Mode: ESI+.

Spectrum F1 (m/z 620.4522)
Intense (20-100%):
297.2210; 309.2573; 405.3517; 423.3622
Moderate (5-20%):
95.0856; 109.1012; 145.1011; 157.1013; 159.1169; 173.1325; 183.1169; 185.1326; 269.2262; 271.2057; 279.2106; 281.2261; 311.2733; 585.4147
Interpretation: Likely formula C36H58O7 ([M+NH4]+, ion C36H62NO7+). (p = 0.97). tR 18.3 min.
Peaks:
95.0856 = C7H11+
109.1012 = C8H13+
145.1011 = C11H13+
157.1013 = C12H13+
159.1169 = C12H15+
173.1325 = C13H17+
183.1169 = C14H15+
185.1326 = C14H17+
269.2262 = C20H29+
271.2057 = C19H27O+
279.2106 = C21H27+
281.2261 = C21H29+
297.2210 = C21H29O+
309.2573 = C23H33+
311.2733 = C23H35+
423.3622 = C30H47O+
585.4147 = C36H57O6+

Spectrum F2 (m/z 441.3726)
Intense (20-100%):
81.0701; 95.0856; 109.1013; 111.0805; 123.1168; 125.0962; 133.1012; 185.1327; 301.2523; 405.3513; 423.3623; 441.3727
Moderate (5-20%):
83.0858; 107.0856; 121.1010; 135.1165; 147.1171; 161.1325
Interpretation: Ion formula C30H49O2+; adduct and structure open. Class: Steroids and steroid derivatives. (p = 1.00). tR 18.3 min.
Peaks:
81.0701 = C6H9+
83.0858 = C6H11+
95.0856 = C7H11+
107.0856 = C8H11+
109.1013 = C8H13+
111.0805 = C7H11O+
121.1010 = C9H13+
123.1168 = C9H15+
125.0962 = C8H13O+
133.1012 = C10H13+
135.1165 = C10H15+
147.1171 = C11H15+
161.1325 = C12H17+
185.1327 = C14H17+
301.2523 = C21H33O+
405.3513 = C30H45+
423.3623 = C30H47O+
441.3727 = C30H49O2+ precursor

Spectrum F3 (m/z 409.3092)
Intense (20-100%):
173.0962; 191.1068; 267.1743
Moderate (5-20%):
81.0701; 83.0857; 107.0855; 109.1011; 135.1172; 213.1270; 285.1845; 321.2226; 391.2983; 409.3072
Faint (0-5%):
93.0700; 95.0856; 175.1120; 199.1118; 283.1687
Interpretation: Ion formula C28H41O2+; adduct and structure open. (p = 0.99). tR 18.3 min.
Peaks:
81.0701 = C6H9+
83.0857 = C6H11+
95.0856 = C7H11+
107.0855 = C8H11+
109.1011 = C8H13+
135.1172 = C10H15+
173.0962 = C12H13O+
175.1120 = C12H15O+
191.1068 = C12H15O2+
199.1118 = C14H15O+
213.1270 = C15H17O+
267.1743 = C19H23O+
283.1687 = C19H23O2+
285.1845 = C19H25O2+
321.2226 = C23H29O+
391.2983 = C28H39O+
409.3072 = C28H41O2+ precursor

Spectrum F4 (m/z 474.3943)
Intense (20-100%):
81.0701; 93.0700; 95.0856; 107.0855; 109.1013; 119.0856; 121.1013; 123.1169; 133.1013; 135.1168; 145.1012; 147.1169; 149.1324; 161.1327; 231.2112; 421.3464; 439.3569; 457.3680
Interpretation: Likely formula C30H48O3 ([M+NH4]+, ion C30H52NO3+). (p = 0.95). tR 18.4 min.
Peaks:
81.0701 = C6H9+
93.0700 = C7H9+
95.0856 = C7H11+
107.0855 = C8H11+
109.1013 = C8H13+
119.0856 = C9H11+
121.1013 = C9H13+
123.1169 = C9H15+
133.1013 = C10H13+
135.1168 = C10H15+
145.1012 = C11H13+
147.1169 = C11H15+
149.1324 = C11H17+
161.1327 = C12H17+
231.2112 = C17H27+
421.3464 = C30H45O+
439.3569 = C30H47O2+
457.3680 = C30H49O3+

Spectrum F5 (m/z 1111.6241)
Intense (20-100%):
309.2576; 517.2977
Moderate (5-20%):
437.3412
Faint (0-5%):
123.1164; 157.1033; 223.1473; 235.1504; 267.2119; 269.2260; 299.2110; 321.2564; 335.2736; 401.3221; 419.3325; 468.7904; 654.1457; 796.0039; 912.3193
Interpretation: Not annotated. tR 18.4 min.

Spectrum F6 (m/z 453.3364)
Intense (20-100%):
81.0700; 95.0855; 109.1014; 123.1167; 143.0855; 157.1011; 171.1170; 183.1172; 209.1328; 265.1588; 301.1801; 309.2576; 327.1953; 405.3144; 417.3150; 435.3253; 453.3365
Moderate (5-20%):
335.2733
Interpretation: Ion formula C30H45O3+; adduct and structure open. (p = 1.00). tR 18.4 min.
Peaks:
81.0700 = C6H9+
95.0855 = C7H11+
109.1014 = C8H13+
123.1167 = C9H15+
143.0855 = C11H11+
157.1011 = C12H13+
171.1170 = C13H15+
183.1172 = C14H15+
209.1328 = C16H17+
265.1588 = C19H21O+
301.1801 = C19H25O3+
309.2576 = C23H33+
327.1953 = C21H27O3+
335.2733 = C25H35+
405.3144 = C29H41O+
417.3150 = C30H41O+
435.3253 = C30H43O2+
453.3365 = C30H45O3+ precursor

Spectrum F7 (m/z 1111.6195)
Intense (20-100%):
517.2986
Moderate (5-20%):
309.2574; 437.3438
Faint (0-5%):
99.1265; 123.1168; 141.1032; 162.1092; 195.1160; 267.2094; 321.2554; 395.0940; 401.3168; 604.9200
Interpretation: Unknown. tR 18.4 min.

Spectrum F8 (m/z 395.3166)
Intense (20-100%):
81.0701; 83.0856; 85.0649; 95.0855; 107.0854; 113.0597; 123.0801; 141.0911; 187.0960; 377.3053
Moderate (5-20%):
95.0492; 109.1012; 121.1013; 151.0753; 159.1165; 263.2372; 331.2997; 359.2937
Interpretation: Ion formula C24H43O4+; adduct and structure open. (p = 0.98). tR 18.4 min.
Peaks:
81.0701 = C6H9+
83.0856 = C6H11+
85.0649 = C5H9O+
95.0492 = C6H7O+
95.0855 = C7H11+
107.0854 = C8H11+
109.1012 = C8H13+
113.0597 = C6H9O2+
121.1013 = C9H13+
123.0801 = C8H11O+
141.0911 = C8H13O2+
151.0753 = C9H11O2+
159.1165 = C12H15+
187.0960 = C9H15O4+
263.2372 = C18H31O+
331.2997 = C23H39O+
359.2937 = C24H39O2+
377.3053 = C24H41O3+

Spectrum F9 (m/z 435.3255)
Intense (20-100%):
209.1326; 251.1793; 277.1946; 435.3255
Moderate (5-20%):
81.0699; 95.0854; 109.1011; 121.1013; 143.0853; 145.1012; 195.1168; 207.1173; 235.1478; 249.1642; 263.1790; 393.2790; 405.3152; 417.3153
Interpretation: Ion formula C30H43O2+; adduct and structure open. (p = 0.98). tR 18.5 min.
Peaks:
81.0699 = C6H9+
95.0854 = C7H11+
109.1011 = C8H13+
121.1013 = C9H13+
143.0853 = C11H11+
145.1012 = C11H13+
195.1168 = C15H15+
207.1173 = C16H15+
209.1326 = C16H17+
235.1478 = C18H19+
249.1642 = C19H21+
251.1793 = C19H23+
263.1790 = C20H23+
277.1946 = C21H25+
393.2790 = C27H37O2+
405.3152 = C29H41O+
417.3153 = C30H41O+
435.3255 = C30H43O2+ precursor

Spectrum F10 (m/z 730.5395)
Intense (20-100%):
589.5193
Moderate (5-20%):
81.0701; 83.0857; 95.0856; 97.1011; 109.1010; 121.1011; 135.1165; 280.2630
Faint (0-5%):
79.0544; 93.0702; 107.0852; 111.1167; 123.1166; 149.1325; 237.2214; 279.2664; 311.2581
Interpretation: phosphatidylethanolamine; PE 35:2; C40H76NO8P; [M+H]+. tR 18.6 min.
Peaks:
81.0701 = C6H9+
83.0857 = C6H11+
93.0702 = C7H9+
95.0856 = C7H11+
97.1011 = C7H13+
107.0852 = C8H11+
109.1010 = C8H13+
121.1011 = C9H13+
123.1166 = C9H15+
135.1165 = C10H15+
280.2630 = C18H34NO+
589.5193 = C38H69O4+

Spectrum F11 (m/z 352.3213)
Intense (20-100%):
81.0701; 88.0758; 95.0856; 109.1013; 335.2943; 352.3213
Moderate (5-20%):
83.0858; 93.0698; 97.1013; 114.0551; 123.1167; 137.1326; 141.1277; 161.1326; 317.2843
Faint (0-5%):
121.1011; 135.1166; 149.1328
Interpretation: Ion formula C22H42NO2+; adduct and structure open. (p = 1.00). tR 18.6 min.
Peaks:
81.0701 = C6H9+
83.0858 = C6H11+
93.0698 = C7H9+
95.0856 = C7H11+
97.1013 = C7H13+
109.1013 = C8H13+
121.1011 = C9H13+
123.1167 = C9H15+
135.1166 = C10H15+
137.1326 = C10H17+
141.1277 = C9H17O+
149.1328 = C11H17+
161.1326 = C12H17+
317.2843 = C22H37O+
335.2943 = C22H39O2+
352.3213 = C22H42NO2+ precursor

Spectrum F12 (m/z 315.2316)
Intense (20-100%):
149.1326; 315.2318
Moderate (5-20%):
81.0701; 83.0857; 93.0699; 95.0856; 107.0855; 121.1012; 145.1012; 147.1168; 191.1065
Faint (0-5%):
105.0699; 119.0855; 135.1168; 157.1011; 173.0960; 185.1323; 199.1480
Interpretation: Ion formula C21H31O2+; adduct and structure open. (p = 0.99). tR 18.7 min.
Peaks:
81.0701 = C6H9+
83.0857 = C6H11+
93.0699 = C7H9+
95.0856 = C7H11+
105.0699 = C8H9+
107.0855 = C8H11+
119.0855 = C9H11+
121.1012 = C9H13+
135.1168 = C10H15+
145.1012 = C11H13+
147.1168 = C11H15+
149.1326 = C11H17+
157.1011 = C12H13+
173.0960 = C12H13O+
185.1323 = C14H17+
191.1065 = C12H15O2+
199.1480 = C15H19+
315.2318 = C21H31O2+ precursor

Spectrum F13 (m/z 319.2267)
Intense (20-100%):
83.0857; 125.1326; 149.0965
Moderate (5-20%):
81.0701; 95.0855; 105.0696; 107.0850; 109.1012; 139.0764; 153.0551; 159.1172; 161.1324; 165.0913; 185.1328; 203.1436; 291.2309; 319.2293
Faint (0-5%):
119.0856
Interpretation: Ion formula C20H31O3+; adduct and structure open. (p = 0.99). tR 18.8 min.
Candidates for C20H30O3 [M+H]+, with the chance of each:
CC1C(=O)OC2OCC3CCC(C4(C)CCCC(C)(C)C4)=C1C32, p=0.15
CC1=C2C(=O)OC3OCC(CCC1C1(C)CCCC(C)(C)C1)C23, p=0.12
none of these, p=0.73
Peaks:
81.0701 = C6H9+
83.0857 = C6H11+
95.0855 = C7H11+
105.0696 = C8H9+
107.0850 = C8H11+
109.1012 = C8H13+
119.0856 = C9H11+
125.1326 = C9H17+
139.0764 = C8H11O2+
149.0965 = C10H13O+
153.0551 = C8H9O3+
159.1172 = C12H15+
161.1324 = C12H17+
165.0913 = C10H13O2+
185.1328 = C14H17+
203.1436 = C14H19O+
291.2309 = C19H31O2+
319.2293 = C20H31O3+ precursor

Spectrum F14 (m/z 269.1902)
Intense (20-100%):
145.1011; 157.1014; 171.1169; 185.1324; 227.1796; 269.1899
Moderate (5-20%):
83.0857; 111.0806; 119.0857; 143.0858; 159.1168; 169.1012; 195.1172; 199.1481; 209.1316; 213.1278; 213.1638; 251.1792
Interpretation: Ion formula C19H25O+; adduct and structure open. (p = 1.00). tR 18.8 min.
Peaks:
83.0857 = C6H11+
111.0806 = C7H11O+
119.0857 = C9H11+
143.0858 = C11H11+
145.1011 = C11H13+
157.1014 = C12H13+
159.1168 = C12H15+
169.1012 = C13H13+
171.1169 = C13H15+
185.1324 = C14H17+
195.1172 = C15H15+
199.1481 = C15H19+
209.1316 = C16H17+
213.1278 = C15H17O+
213.1638 = C16H21+
227.1796 = C17H23+
251.1792 = C19H23+
269.1899 = C19H25O+ precursor

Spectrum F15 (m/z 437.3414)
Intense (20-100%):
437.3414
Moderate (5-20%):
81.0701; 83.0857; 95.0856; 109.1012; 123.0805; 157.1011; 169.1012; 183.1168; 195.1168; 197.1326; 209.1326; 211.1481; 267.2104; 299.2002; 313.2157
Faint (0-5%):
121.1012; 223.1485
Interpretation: Ion formula C30H45O2+; adduct and structure open. (p = 0.99). tR 18.9 min.
Peaks:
81.0701 = C6H9+
83.0857 = C6H11+
95.0856 = C7H11+
109.1012 = C8H13+
121.1012 = C9H13+
123.0805 = C8H11O+
157.1011 = C12H13+
169.1012 = C13H13+
183.1168 = C14H15+
195.1168 = C15H15+
197.1326 = C15H17+
209.1326 = C16H17+
211.1481 = C16H19+
223.1485 = C17H19+
267.2104 = C20H27+
299.2002 = C20H27O2+
313.2157 = C21H29O2+
437.3414 = C30H45O2+ precursor

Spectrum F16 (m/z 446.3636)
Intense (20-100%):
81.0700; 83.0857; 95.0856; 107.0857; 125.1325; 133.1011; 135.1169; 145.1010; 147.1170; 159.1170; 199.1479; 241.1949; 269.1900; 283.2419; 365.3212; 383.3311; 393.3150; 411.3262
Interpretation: Likely formula C28H44O3 ([M+NH4]+, ion C28H48NO3+). (p = 0.94). tR 18.9 min.
Candidates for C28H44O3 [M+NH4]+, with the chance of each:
Ergosterol peroxide, CC(C)C(C)C=CC(C)C1CCC2C1(C)CCC1C23C=CC2(CC(O)CCC12C)OO3, p=0.30
none of these, p=0.70
Peaks:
81.0700 = C6H9+
83.0857 = C6H11+
95.0856 = C7H11+
107.0857 = C8H11+
125.1325 = C9H17+
133.1011 = C10H13+
135.1169 = C10H15+
145.1010 = C11H13+
147.1170 = C11H15+
159.1170 = C12H15+
199.1479 = C15H19+
241.1949 = C18H25+
283.2419 = C21H31+
365.3212 = C27H41+
383.3311 = C27H43O+
393.3150 = C28H41O+
411.3262 = C28H43O2+

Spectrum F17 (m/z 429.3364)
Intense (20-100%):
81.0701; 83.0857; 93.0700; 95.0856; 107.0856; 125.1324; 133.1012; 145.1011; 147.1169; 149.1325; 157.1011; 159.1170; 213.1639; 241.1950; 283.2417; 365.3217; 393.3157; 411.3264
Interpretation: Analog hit: Ergosterol | CC(C)C(C)C=CC(C)C1CCC2C3=CC=C4CC(O)CCC4(C)C3CCC21C | [M+H]+ | delta +31.9898 | +O2. (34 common, 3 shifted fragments) So [M+H]+ of C28H44O3. Probably two more oxygens; the site is not known. Treat the relationship as a lead only. tR 18.9 min.
Peaks:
81.0701 = C6H9+
83.0857 = C6H11+
93.0700 = C7H9+
95.0856 = C7H11+
107.0856 = C8H11+
125.1324 = C9H17+
133.1012 = C10H13+
145.1011 = C11H13+
147.1169 = C11H15+
149.1325 = C11H17+
157.1011 = C12H13+
159.1170 = C12H15+
213.1639 = C16H21+
411.3264 = C28H43O2+

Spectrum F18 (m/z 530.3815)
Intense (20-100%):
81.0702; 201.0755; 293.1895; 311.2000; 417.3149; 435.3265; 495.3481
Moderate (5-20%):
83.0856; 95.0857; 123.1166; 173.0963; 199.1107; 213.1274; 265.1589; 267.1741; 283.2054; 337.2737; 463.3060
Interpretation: Likely formula C32H48O5 ([M+NH4]+, ion C32H52NO5+). (p = 0.90). tR 19.0 min.
Peaks:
81.0702 = C6H9+
83.0856 = C6H11+
95.0857 = C7H11+
123.1166 = C9H15+
173.0963 = C12H13O+
199.1107 = C14H15O+
201.0755 = C9H13O5+
213.1274 = C15H17O+
265.1589 = C19H21O+
267.1741 = C19H23O+
283.2054 = C20H27O+
311.2000 = C21H27O2+
337.2737 = C21H37O3+
417.3149 = C30H41O+
435.3265 = C30H43O2+
495.3481 = C32H47O4+

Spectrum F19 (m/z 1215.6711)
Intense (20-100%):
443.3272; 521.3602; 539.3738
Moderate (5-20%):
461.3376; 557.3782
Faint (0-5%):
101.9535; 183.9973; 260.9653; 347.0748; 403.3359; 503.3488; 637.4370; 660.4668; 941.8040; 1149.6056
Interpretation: No confident match or formula. tR 19.0 min.

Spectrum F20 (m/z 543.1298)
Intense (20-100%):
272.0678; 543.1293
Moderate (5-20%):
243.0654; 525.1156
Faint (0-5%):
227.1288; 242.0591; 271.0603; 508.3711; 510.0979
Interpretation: Ion formula C30H23O10+; adduct and structure open. (p = 0.98). tR 19.0 min.
Peaks:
243.0654 = C14H11O4+
272.0678 = C15H12O5+•
525.1156 = C30H21O9+
543.1293 = C30H23O10+ precursor

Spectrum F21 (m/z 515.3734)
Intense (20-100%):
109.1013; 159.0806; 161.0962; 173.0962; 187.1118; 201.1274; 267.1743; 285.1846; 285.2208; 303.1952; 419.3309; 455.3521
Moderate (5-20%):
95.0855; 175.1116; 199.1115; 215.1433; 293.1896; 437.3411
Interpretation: Ion formula C32H51O5+; adduct and structure open. (p = 0.92). tR 19.1 min.
Peaks:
95.0855 = C7H11+
109.1013 = C8H13+
159.0806 = C11H11O+
161.0962 = C11H13O+
173.0962 = C12H13O+
175.1116 = C12H15O+
187.1118 = C13H15O+
199.1115 = C14H15O+
201.1274 = C14H17O+
215.1433 = C15H19O+
267.1743 = C19H23O+
285.1846 = C19H25O2+
285.2208 = C20H29O+
303.1952 = C19H27O3+
419.3309 = C30H43O+
437.3411 = C30H45O2+
455.3521 = C30H47O3+

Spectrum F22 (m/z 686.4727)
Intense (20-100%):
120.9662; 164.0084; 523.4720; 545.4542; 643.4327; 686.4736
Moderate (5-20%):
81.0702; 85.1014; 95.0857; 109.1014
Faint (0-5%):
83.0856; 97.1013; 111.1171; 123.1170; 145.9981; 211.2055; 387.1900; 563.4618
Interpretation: Likely formula C35H70NO8P ([M+Na]+, ion C35H70NNaO8P+). (p = 0.97). tR 19.1 min.
Peaks:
81.0702 = C6H9+
85.1014 = C6H13+
95.0857 = C7H11+
109.1014 = C8H13+
164.0084 = C2H8NNaO4P+
387.1900 = C17H33NaO6P+
545.4542 = C33H62NaO4+
643.4327 = C33H65NaO8P+
686.4736 = C35H70NNaO8P+ precursor

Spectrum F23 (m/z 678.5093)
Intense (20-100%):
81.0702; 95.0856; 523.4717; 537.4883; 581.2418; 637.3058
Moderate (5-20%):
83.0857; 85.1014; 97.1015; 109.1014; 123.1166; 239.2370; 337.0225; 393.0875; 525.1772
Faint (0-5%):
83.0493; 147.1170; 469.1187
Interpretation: PE 31:0, C36H72NO8P, [M+H]+; phosphatidylethanolamine by its class-specific fragments. tR 19.2 min.
Peaks:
81.0702 = C6H9+
83.0857 = C6H11+
85.1014 = C6H13+
95.0856 = C7H11+
97.1015 = C7H13+
109.1014 = C8H13+
123.1166 = C9H15+
239.2370 = C16H31O+
523.4717 = C33H63O4+
537.4883 = C34H65O4+

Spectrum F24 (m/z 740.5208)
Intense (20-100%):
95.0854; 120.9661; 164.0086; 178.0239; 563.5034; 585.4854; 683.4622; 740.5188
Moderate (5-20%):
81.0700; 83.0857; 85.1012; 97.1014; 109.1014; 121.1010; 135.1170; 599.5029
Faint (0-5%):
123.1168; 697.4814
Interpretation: Likely formula C39H76NO8P ([M+Na]+, ion C39H76NNaO8P+). (p = 0.94). tR 19.3 min.
Candidates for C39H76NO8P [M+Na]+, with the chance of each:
CCCCCCCC=CCCCCCCCC(=O)OC(COC(=O)CCCCCCCCCCCCCCC)COP(=O)(O)OCCNC (in silico), p=0.08
CCCCCCC=CCCCCCCCCCC(=O)OCC(COP(=O)(O)OCCNC)OC(=O)CCCCCCCCCCCCCC, p=0.04
CCCCCCCC=CCCCCCCCC(=O)OCC(COP(=O)(O)OCCNC)OC(=O)CCCCCCCCCCCCCCC (in silico), p=0.03
none of these, p=0.85
Peaks:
81.0700 = C6H9+
83.0857 = C6H11+
85.1012 = C6H13+
95.0854 = C7H11+
97.1014 = C7H13+
109.1014 = C8H13+
121.1010 = C9H13+
135.1170 = C10H15+
164.0086 = C2H8NNaO4P+
178.0239 = C3H10NNaO4P+
599.5029 = C37H68NaO4+
683.4622 = C36H69NaO8P+
697.4814 = C37H71NaO8P+
740.5188 = C39H76NNaO8P+ precursor

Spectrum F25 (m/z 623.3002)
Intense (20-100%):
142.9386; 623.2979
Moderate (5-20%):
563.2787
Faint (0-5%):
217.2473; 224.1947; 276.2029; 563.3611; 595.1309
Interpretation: Unassigned. tR 19.3 min.

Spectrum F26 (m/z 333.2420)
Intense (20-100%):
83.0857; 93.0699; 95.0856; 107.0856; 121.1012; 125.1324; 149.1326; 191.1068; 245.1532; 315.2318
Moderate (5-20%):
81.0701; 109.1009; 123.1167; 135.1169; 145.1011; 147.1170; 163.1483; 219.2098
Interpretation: Ion formula C21H33O3+; adduct and structure open. (p = 1.00). tR 19.3 min.
Candidates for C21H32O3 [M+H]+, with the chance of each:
Demethylincisterol A3, CC(C)C(C)C=CC(C)C1CCC2C3=CC(=O)OC3(O)CCC21C, p=0.32
Fusariumin C, CCC(C)C(C)C=CC(C)C1CCC2=C(C(=O)O)C(=O)CCC21C, p=0.05
none of these, p=0.63
Peaks:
81.0701 = C6H9+
83.0857 = C6H11+
93.0699 = C7H9+
95.0856 = C7H11+
107.0856 = C8H11+
109.1009 = C8H13+
121.1012 = C9H13+
123.1167 = C9H15+
125.1324 = C9H17+
135.1169 = C10H15+
145.1011 = C11H13+
147.1170 = C11H15+
149.1326 = C11H17+
163.1483 = C12H19+
191.1068 = C12H15O2+
219.2098 = C16H27+
245.1532 = C16H21O2+
315.2318 = C21H31O2+

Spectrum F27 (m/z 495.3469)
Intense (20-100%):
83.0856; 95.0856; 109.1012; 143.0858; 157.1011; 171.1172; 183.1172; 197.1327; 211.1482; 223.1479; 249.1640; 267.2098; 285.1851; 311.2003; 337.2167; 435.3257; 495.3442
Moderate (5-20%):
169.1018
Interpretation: Ion formula C32H47O4+; adduct and structure open. (p = 0.98). tR 19.4 min.
Candidates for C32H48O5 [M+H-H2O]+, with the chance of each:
Ganoderic Acid X, CC(=O)OC1CC(C(C)CCC=C(C)C(=O)O)C2(C)CC=C3C(=CCC4C3(C)CCC(O)C4(C)C)C12C, p=0.09
Ganoderic acid Mf, CC(=O)OC1CCC2(C)C3=CCC4(C)C(C(C)CCC=C(C)C(=O)O)CC(O)C4(C)C3=CCC2C1(C)C, p=0.05
none of these, p=0.86
Peaks:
83.0856 = C6H11+
95.0856 = C7H11+
109.1012 = C8H13+
143.0858 = C11H11+
157.1011 = C12H13+
169.1018 = C13H13+
171.1172 = C13H15+
183.1172 = C14H15+
197.1327 = C15H17+
211.1482 = C16H19+
223.1479 = C17H19+
249.1640 = C19H21+
267.2098 = C20H27+
285.1851 = C19H25O2+
311.2003 = C21H27O2+
337.2167 = C23H29O2+
435.3257 = C30H43O2+
495.3442 = C32H47O4+ precursor

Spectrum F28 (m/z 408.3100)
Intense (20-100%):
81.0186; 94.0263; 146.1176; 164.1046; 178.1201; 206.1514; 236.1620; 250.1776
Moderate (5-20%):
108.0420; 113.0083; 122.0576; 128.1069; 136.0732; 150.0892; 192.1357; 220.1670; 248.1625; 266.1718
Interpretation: Unassigned. tR 19.5 min.

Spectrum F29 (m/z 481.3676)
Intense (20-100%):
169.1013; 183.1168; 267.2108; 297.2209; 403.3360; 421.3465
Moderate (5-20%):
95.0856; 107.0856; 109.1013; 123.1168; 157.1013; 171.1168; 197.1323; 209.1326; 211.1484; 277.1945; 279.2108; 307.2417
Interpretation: Ion formula C32H49O3+; adduct and structure open. (p = 1.00). tR 19.5 min.
Peaks:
95.0856 = C7H11+
107.0856 = C8H11+
109.1013 = C8H13+
123.1168 = C9H15+
157.1013 = C12H13+
169.1013 = C13H13+
171.1168 = C13H15+
183.1168 = C14H15+
197.1323 = C15H17+
209.1326 = C16H17+
211.1484 = C16H19+
267.2108 = C20H27+
277.1945 = C21H25+
279.2108 = C21H27+
297.2209 = C21H29O+
307.2417 = C23H31+
403.3360 = C30H43+
421.3465 = C30H45O+

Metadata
Organism: Fusarium culmorum
Acquired on: Q-Exactive
Preparation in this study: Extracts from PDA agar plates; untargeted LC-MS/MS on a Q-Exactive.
Treatment: monoculture
Medium: PDA agar
Dataset: Fusarium - Serratia Interaction
Repository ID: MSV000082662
